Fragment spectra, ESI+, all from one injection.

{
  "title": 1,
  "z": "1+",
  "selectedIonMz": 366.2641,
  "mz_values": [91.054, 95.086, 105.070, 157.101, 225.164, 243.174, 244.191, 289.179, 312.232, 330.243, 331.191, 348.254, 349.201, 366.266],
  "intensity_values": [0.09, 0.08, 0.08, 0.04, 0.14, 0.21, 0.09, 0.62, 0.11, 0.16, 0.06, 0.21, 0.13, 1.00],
  "ann": ["C7H7+", "C7H11+", "C8H9+", "C12H13+", "", "", "C13H26NO3+", "C18H25O3+ (loss of C3H11NO)", "C21H30NO+ (loss of 3 H2O)", "C21H32NO2+ (loss of 2 H2O)", "", "C21H34NO3+ (loss of H2O)", "", "precursor"]
}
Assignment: Ion C21H36NO4+, likely [M+H]+ of C21H35NO4; structure open. (p = 0.80). RT 3.2 min.

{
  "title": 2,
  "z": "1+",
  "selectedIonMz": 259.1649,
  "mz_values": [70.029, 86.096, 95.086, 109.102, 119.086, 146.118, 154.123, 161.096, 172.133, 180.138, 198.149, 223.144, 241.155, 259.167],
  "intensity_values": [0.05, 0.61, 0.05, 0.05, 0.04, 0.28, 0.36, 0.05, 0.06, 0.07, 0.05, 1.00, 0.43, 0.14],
  "ann": ["C3H4NO+", "C5H12N+", "C7H11+", "C8H13+", "C9H11+", "C7H16NO2+", "C9H16NO+", "C11H13O+ (loss of CH10N2O3)", "C9H18NO2+ (loss of C3H5NO2)", "C11H18NO+ (loss of CH5NO3)", "C11H20NO2+ (loss of CH3NO2)", "C12H19N2O2+ (loss of 2 H2O)", "C12H21N2O3+ (loss of H2O)", "precursor"]
}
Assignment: Composition C12H23N2O4+; not identified further. (p = 0.99). RT 3.1 min.

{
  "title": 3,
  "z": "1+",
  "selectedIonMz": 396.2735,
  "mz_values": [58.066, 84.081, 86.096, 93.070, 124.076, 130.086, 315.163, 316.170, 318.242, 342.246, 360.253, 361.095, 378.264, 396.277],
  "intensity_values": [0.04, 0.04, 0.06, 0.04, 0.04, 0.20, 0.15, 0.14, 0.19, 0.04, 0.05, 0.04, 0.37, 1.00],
  "ann": ["C3H8N+", "C5H10N+", "C5H12N+", "C7H9+", "C7H10NO+", "C6H12NO2+", "", "", "C20H32NO2+ (loss of C2H6O3)", "", "C22H34NO3+ (loss of 2 H2O)", "", "C22H36NO4+ (loss of H2O)", "precursor"]
}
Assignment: Tentative composition C22H38NO5+. (p = 0.87). RT 3.2 min.
Candidates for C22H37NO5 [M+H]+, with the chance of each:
0.10 Prostaglandin H2-ethanolamine, CCCCCC(O)C=CC1C2CC(OO2)C1CC=CCCCC(=O)NCCO
0.90 something else

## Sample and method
Sample origin: Mus musculus
Mass spectrometer: Q Exactive
Preparation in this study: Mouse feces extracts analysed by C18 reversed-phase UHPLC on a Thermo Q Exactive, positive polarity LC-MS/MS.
Genotype: wild type
Medium: high-fat diet
Material: feces
Study: SEED - Fpr1
